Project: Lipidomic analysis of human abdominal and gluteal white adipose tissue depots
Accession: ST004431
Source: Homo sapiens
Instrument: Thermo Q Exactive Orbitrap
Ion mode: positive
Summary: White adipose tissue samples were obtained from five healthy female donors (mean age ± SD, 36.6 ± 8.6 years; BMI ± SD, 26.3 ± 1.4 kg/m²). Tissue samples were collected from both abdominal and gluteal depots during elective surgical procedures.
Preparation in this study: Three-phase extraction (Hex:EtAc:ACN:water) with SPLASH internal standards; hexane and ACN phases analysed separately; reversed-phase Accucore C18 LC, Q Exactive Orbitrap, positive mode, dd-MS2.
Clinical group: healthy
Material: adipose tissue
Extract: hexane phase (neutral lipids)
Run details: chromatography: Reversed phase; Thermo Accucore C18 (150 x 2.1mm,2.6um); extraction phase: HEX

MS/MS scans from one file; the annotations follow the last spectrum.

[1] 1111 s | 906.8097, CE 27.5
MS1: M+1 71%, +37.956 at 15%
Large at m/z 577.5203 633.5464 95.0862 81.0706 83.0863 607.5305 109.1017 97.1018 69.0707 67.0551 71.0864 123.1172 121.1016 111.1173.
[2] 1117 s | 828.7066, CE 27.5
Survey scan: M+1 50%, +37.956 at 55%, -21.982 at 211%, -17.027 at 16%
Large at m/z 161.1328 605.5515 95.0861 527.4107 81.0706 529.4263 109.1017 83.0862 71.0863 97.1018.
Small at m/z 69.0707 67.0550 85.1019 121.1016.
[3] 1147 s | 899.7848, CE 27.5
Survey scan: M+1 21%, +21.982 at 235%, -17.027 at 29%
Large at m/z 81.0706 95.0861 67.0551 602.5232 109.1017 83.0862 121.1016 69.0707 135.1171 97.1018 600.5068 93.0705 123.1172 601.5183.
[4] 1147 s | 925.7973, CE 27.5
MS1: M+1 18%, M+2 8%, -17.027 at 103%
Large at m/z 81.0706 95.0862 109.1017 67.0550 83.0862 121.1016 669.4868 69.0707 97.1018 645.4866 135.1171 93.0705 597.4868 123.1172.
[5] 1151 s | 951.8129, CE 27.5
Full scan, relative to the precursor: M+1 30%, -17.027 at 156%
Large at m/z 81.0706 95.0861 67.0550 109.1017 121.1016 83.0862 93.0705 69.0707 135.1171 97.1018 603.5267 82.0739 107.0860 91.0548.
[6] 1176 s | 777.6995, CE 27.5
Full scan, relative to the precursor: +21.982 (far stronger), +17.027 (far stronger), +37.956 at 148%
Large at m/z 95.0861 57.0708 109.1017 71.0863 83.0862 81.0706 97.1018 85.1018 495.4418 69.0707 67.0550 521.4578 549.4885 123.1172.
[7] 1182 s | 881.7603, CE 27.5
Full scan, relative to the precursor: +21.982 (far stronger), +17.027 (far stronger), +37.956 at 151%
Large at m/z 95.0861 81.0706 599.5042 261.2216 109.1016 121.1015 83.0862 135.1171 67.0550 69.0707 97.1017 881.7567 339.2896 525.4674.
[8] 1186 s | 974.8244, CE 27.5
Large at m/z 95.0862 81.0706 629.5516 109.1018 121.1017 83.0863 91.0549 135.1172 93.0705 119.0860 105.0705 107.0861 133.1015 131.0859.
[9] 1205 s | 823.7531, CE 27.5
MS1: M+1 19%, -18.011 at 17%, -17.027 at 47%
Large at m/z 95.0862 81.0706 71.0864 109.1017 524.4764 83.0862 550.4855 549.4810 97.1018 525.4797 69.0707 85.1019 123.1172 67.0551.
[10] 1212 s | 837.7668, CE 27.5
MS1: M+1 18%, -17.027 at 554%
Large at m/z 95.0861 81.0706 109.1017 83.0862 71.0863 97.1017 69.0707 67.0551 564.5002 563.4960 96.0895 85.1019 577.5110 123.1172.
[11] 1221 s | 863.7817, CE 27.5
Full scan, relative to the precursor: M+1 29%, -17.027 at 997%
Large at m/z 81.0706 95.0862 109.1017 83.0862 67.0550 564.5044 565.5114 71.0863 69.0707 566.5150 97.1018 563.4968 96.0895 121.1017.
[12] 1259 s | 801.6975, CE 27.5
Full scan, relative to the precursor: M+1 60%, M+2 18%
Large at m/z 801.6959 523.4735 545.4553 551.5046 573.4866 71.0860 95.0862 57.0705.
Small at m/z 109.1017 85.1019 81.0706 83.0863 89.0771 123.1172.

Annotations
1 (906.8097): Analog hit: TG 51:1 | [M+NH4]+ | delta +42.0106 | +C2H2O. Likely C56H104O7, observed as [M+NH4]+. The formula is firmer than the structure.
Peak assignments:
633.5464 C40H73O5+
607.5305 C38H71O5+
577.5203 C37H69O4+
111.1173 C8H15+
109.1017 C8H13+
97.1018 C7H13+
95.0862 C7H11+
83.0863 C6H11+
81.0706 C6H9+
71.0864 C5H11+
69.0707 C5H9+
67.0551 C5H7+
2 (828.7066): Composition C50H95NNaO6+; not identified further. This ion alone may not settle the call.
Peak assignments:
529.4263 C32H58NaO4+
527.4107 C32H56NaO4+
161.1328 C12H17+
109.1017 C8H13+
97.1018 C7H13+
95.0861 C7H11+
85.1019 C6H13+
83.0862 C6H11+
81.0706 C6H9+
71.0863 C5H11+
69.0707 C5H9+
67.0550 C5H7+
3 (899.7848): Composition C56H103N2O6+; not identified further. This ion alone may not settle the call.
Peak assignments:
601.5183 C34H69N2O6+
109.1017 C8H13+
97.1018 C7H13+
95.0861 C7H11+
93.0705 C7H9+
83.0862 C6H11+
81.0706 C6H9+
69.0707 C5H9+
67.0551 C5H7+
4 (925.7973): Composition C58H105N2O6+; not identified further. This ion alone may not settle the call.
Peak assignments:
645.4866 C38H65N2O6+
597.4868 C34H65N2O6+
109.1017 C8H13+
97.1018 C7H13+
95.0862 C7H11+
93.0705 C7H9+
83.0862 C6H11+
81.0706 C6H9+
69.0707 C5H9+
67.0550 C5H7+
5 (951.8129): Composition C60H107N2O6+; not identified further. This ion alone may not settle the call.
Peak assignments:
603.5267 C41H67N2O+
109.1017 C8H13+
107.0860 C8H11+
97.1018 C7H13+
95.0861 C7H11+
93.0705 C7H9+
91.0548 C7H7+
83.0862 C6H11+
81.0706 C6H9+
69.0707 C5H9+
67.0550 C5H7+
6 (777.6995): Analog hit: TG 50:1 | [M+H]+ | delta -56.0626 | -C4H8. So [M+H]+ of C49H92O6. Suggests C4H8 fewer (shorter chain). Treat the relationship as a lead only.
Peak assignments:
521.4578 C33H61O4+
495.4418 C31H59O4+
109.1017 C8H13+
97.1018 C7H13+
95.0861 C7H11+
85.1018 C6H13+
83.0862 C6H11+
81.0706 C6H9+
71.0863 C5H11+
69.0707 C5H9+
67.0550 C5H7+
57.0708 C4H9+
7 (881.7603): Ion formula probably C57H101O6+.
Peak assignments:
881.7567 precursor
525.4674 C36H61O2+
109.1016 C8H13+
97.1017 C7H13+
95.0861 C7H11+
83.0862 C6H11+
81.0706 C6H9+
69.0707 C5H9+
67.0550 C5H7+
8 (974.8244): Ion formula probably C63H108NO6+.
Peak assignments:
629.5516 C41H73O4+
133.1015 C10H13+
131.0859 C10H11+
119.0860 C9H11+
109.1018 C8H13+
107.0861 C8H11+
105.0705 C8H9+
95.0862 C7H11+
93.0705 C7H9+
91.0549 C7H7+
83.0863 C6H11+
81.0706 C6H9+
9 (823.7531): Composition C50H99N2O6+; not identified further. This ion alone may not settle the call.
Peak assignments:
550.4855 C34H64NO4+
109.1017 C8H13+
97.1018 C7H13+
95.0862 C7H11+
85.1019 C6H13+
83.0862 C6H11+
81.0706 C6H9+
71.0864 C5H11+
69.0707 C5H9+
67.0551 C5H7+
10 (837.7668): Composition C51H101N2O6+; not identified further. This ion alone may not settle the call.
Peak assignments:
577.5110 C36H67NO4+•
564.5002 C35H66NO4+
109.1017 C8H13+
97.1017 C7H13+
95.0861 C7H11+
85.1019 C6H13+
83.0862 C6H11+
81.0706 C6H9+
71.0863 C5H11+
69.0707 C5H9+
67.0551 C5H7+
11 (863.7817): Composition C53H103N2O6+; not identified further. This ion alone may not settle the call.
Peak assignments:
109.1017 C8H13+
97.1018 C7H13+
95.0862 C7H11+
83.0862 C6H11+
81.0706 C6H9+
71.0863 C5H11+
69.0707 C5H9+
67.0550 C5H7+
12 (801.6975): Likely formula C49H94O6 ([M+Na]+, ion C49H94NaO6+). Class: Glycerolipids.
Peak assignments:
801.6959 precursor
573.4866 C35H66NaO4+
545.4553 C33H62NaO4+
109.1017 C8H13+
95.0862 C7H11+
85.1019 C6H13+
83.0863 C6H11+
81.0706 C6H9+
71.0860 C5H11+
57.0705 C4H9+
